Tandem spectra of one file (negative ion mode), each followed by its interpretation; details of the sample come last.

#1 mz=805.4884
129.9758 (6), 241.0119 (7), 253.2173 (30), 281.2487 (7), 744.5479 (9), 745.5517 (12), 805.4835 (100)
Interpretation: Head-group and chain ions give phosphatidylinositol: PI 16:1_16:1, C41H75O13P, [M-H]-. Chain lengths come from the fragments; sn-positions and double-bond positions are open.
Peak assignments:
  241.0119 C6H10O8P-
  253.2173 C16H29O2-
  281.2487 C18H33O2-
  805.4835 C41H74O13P- precursor

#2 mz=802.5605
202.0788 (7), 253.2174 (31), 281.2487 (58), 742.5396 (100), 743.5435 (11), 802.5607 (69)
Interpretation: [M+HCOO]- of PC 16:1_18:1, C42H80NO8P (rule-based lipid annotation). Chain lengths come from the fragments; sn-positions and double-bond positions are open.
Peak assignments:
  253.2174 C16H29O2-
  281.2487 C18H33O2-
  742.5396 C41H77NO8P- (C2H4O2 lost)
  802.5607 C43H81NO10P- precursor

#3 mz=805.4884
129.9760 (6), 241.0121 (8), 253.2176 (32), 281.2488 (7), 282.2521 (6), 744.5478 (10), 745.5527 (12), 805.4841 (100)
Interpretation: Level 3: PI 16:1_16:1 | C41H75O13P | [M-H]-.
Peak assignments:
  241.0121 C6H10O8P-
  253.2176 C16H29O2-
  281.2488 C18H33O2-
  805.4841 C41H74O13P- precursor

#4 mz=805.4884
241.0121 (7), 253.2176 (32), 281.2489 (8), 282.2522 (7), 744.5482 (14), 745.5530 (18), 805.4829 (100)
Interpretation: Level 3: PI 16:1_16:1 | C41H75O13P | [M-H]-.
Peak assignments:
  241.0121 C6H10O8P-
  253.2176 C16H29O2-
  281.2489 C18H33O2-
  805.4829 C41H74O13P- precursor

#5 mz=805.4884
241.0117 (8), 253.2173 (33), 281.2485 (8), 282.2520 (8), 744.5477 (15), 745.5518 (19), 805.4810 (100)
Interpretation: phosphatidylinositol; PI 16:1_16:1; C41H75O13P; [M-H]-. Chain lengths come from the fragments; sn-positions and double-bond positions are open.
Peak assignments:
  241.0117 C6H10O8P-
  253.2173 C16H29O2-
  281.2485 C18H33O2-
  805.4810 C41H74O13P- precursor

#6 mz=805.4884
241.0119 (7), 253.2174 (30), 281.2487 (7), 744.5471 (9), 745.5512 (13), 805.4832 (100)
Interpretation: Level 3: PI 16:1_16:1 | C41H75O13P | [M-H]-. Chain lengths come from the fragments; sn-positions and double-bond positions are open.
Peak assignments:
  241.0119 C6H10O8P-
  253.2174 C16H29O2-
  281.2487 C18H33O2-
  805.4832 C41H74O13P- precursor

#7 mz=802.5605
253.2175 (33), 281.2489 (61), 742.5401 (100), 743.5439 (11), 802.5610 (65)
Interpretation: PC 16:1_18:1, C42H80NO8P, [M+HCOO]-; phosphatidylcholine by its class-specific fragments.
Peak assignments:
  253.2175 C16H29O2-
  281.2489 C18H33O2-
  742.5401 C41H77NO8P- (C2H4O2 lost)
  802.5610 C43H81NO10P- precursor

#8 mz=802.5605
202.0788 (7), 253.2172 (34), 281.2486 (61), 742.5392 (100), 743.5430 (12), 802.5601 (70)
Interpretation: phosphatidylcholine; PC 16:1_18:1; C42H80NO8P; [M+HCOO]-. Double-bond positions are not determined.
Peak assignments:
  253.2172 C16H29O2-
  281.2486 C18H33O2-
  742.5392 C41H77NO8P- (C2H4O2 lost)
  802.5601 C43H81NO10P- precursor
